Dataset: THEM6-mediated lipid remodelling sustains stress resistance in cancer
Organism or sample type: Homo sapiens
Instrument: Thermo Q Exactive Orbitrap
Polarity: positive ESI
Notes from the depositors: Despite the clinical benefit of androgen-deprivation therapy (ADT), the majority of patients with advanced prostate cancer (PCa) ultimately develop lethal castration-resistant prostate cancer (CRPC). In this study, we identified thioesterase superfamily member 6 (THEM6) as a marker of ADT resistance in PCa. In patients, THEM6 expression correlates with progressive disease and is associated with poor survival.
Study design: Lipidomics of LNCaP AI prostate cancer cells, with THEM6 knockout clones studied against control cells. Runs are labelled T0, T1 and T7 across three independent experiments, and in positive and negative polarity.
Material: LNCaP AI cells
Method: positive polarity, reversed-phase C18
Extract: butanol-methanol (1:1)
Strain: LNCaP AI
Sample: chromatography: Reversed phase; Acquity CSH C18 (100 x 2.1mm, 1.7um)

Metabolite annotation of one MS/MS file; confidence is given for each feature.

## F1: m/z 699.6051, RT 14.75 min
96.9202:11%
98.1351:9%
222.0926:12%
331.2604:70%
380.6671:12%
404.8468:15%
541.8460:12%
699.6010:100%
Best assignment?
Not annotated.

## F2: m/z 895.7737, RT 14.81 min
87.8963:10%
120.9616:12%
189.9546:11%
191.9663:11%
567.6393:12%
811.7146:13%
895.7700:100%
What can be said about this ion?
No annotation.

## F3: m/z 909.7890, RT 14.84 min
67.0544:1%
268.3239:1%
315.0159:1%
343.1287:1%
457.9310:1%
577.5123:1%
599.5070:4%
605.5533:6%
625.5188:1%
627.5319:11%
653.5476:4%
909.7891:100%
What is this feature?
Best ion formula, uncertain: C57H106NaO6+.
Assigned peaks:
- 67.0544 = C5H7+
- 605.5533 = C39H73O4+
- 625.5188 = C39H70NaO4+
- 627.5319 = C39H72NaO4+
- 653.5476 = C41H74NaO4+
- 909.7891 = C57H106NaO6+ precursor

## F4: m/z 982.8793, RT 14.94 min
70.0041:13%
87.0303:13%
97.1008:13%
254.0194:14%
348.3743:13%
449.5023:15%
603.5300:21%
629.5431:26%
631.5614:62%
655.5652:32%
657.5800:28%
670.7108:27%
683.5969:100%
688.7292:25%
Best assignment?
[M+NH4]+ of TG 60:5, C63H112O6 (rule-based lipid annotation).
Assigned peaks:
- 97.1008 = C7H13+
- 655.5652 = C43H75O4+
- 657.5800 = C43H77O4+
- 683.5969 = C45H79O4+

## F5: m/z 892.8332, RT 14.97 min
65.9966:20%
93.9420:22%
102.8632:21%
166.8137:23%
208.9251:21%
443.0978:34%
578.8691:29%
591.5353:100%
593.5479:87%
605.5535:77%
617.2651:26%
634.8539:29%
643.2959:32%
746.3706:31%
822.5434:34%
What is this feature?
[M+NH4]+ of TG 53:1, C56H106O6 (rule-based lipid annotation).
Assigned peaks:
- 65.9966 = C3NO+
- 591.5353 = C38H71O4+
- 605.5535 = C39H73O4+

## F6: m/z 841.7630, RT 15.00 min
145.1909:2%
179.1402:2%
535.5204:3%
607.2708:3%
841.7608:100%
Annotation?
Best ion formula, uncertain: C53H102NaO5+.
Assigned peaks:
- 179.1402 = C10H20NaO+
- 841.7608 = C53H102NaO5+ precursor

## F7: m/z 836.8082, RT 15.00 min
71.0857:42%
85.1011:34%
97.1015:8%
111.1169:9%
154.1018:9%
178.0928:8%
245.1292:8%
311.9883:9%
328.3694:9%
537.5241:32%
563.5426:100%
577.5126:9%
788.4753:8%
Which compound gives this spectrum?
C53H106NO5+; most likely C53H102O5 as [M+NH4]+. No structure assigned. Class: Glycerolipids. Confidence 0.95.
Assigned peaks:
- 71.0857 = C5H11+
- 85.1011 = C6H13+
- 97.1015 = C7H13+
- 111.1169 = C8H15+
- 537.5241 = C35H69O3+
- 563.5426 = C37H71O3+

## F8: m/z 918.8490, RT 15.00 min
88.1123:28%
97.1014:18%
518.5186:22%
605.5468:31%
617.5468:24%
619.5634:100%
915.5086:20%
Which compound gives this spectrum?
Precursor ion composition C58H112NO6+; no structure assigned.
Assigned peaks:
- 88.1123 = C5H14N+
- 97.1014 = C7H13+

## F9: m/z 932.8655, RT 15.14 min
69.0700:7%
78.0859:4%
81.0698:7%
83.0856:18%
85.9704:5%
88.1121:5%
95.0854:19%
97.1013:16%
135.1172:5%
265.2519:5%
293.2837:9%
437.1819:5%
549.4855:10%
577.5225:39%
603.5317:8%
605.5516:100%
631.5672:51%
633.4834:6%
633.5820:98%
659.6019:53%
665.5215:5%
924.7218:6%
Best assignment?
triacylglycerol; TG 56:2; C59H110O6; [M+NH4]+.
Assigned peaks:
- 69.0700 = C5H9+
- 81.0698 = C6H9+
- 83.0856 = C6H11+
- 88.1121 = C5H14N+
- 95.0854 = C7H11+
- 97.1013 = C7H13+
- 135.1172 = C10H15+
- 265.2519 = C18H33O+
- 293.2837 = C20H37O+
- 549.4855 = C35H65O4+
- 605.5516 = C39H73O4+
- 631.5672 = C41H75O4+
- 633.5820 = C41H77O4+

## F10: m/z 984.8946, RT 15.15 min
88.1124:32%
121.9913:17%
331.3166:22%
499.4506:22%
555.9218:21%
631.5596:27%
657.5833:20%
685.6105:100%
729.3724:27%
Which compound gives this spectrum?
The ion is C63H118NO6+. Class: Glycerolipids. Confidence 0.99.
Assigned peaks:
- 499.4506 = C34H59O2+
- 657.5833 = C43H77O4+
- 685.6105 = C45H81O4+

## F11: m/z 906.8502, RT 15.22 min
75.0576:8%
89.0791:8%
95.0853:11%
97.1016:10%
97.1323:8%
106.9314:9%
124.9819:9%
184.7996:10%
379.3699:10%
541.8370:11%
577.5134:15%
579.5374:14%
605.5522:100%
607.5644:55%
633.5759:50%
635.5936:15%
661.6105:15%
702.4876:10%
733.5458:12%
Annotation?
[M+NH4]+ of TG 54:1, C57H108O6 (rule-based lipid annotation).
Assigned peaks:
- 95.0853 = C7H11+
- 97.1016 = C7H13+
- 579.5374 = C37H71O4+
- 605.5522 = C39H73O4+
- 607.5644 = C39H75O4+
- 661.6105 = C43H81O4+

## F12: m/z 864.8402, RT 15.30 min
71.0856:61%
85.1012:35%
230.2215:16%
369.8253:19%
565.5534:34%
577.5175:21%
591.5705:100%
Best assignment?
C55H110NO5+; most likely C55H106O5 as [M+NH4]+. No structure assigned. Class: Glycerolipids. Confidence 0.99.
Assigned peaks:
- 71.0856 = C5H11+
- 85.1012 = C6H13+
- 565.5534 = C37H73O3+
- 591.5705 = C39H75O3+

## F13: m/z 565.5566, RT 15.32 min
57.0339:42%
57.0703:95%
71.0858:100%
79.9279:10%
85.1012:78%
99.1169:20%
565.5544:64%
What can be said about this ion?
Level 4: C37H73O3+. Co-elutes with F12, which gives this ion as a fragment: possibly formed in the source.
Assigned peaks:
- 57.0339 = C3H5O+
- 57.0703 = C4H9+
- 71.0858 = C5H11+
- 85.1012 = C6H13+
- 99.1169 = C7H15+
- 565.5544 = C37H73O3+ precursor

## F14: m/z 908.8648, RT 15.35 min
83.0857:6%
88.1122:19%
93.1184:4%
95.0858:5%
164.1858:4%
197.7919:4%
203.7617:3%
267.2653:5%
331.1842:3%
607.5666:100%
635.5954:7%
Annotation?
The ion is C57H114NO6+. Class: Glycerolipids. Confidence 1.00.
Assigned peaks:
- 83.0857 = C6H11+
- 95.0858 = C7H11+
- 607.5666 = C39H75O4+
- 635.5954 = C41H79O4+

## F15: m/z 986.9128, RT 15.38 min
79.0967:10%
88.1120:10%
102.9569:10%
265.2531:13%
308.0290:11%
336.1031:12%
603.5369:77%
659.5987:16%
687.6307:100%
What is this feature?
Level 3: TG 60:3 | C63H116O6 | [M+NH4]+.
Assigned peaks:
- 88.1120 = C5H14N+
- 265.2531 = C18H33O+
- 603.5369 = C39H71O4+
- 659.5987 = C43H79O4+
- 687.6307 = C45H83O4+

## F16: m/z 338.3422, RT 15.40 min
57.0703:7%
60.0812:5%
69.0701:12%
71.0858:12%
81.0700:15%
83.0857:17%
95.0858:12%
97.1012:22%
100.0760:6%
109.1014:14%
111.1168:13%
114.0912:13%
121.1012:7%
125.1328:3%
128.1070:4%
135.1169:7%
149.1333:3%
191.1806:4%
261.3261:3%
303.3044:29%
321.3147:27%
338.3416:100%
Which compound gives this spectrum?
Lipid FA 22:1 amide (C22H43NO, [M+H]+); chains and positions are not fixed. Confidence 0.98.
Assigned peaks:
- 57.0703 = C4H9+
- 60.0812 = C3H10N+
- 69.0701 = C5H9+
- 71.0858 = C5H11+
- 81.0700 = C6H9+
- 83.0857 = C6H11+
- 95.0858 = C7H11+
- 97.1012 = C7H13+
- 100.0760 = C5H10NO+
- 109.1014 = C8H13+
- 111.1168 = C8H15+
- 114.0912 = C6H12NO+
- 121.1012 = C9H13+
- 125.1328 = C9H17+
- 128.1070 = C7H14NO+
- 135.1169 = C10H15+
- 149.1333 = C11H17+ loss of C11H27NO
- 303.3044 = C22H39+ loss of H2O + NH3
- 321.3147 = C22H41O+ loss of NH3
- 338.3416 = C22H44NO+ precursor

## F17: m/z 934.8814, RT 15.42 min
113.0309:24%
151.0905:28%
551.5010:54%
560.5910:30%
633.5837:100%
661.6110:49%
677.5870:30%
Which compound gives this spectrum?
triacylglycerol; TG 56:1; C59H112O6; [M+NH4]+.
Assigned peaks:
- 633.5837 = C41H77O4+
- 661.6110 = C43H81O4+

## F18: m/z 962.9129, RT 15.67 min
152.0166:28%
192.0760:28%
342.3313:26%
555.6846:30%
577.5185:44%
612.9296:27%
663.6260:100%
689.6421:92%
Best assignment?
[M+NH4]+ of TG 58:1, C61H116O6 (rule-based lipid annotation).
Assigned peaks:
- 577.5185 = C37H69O4+
- 663.6260 = C43H83O4+
- 689.6421 = C45H85O4+
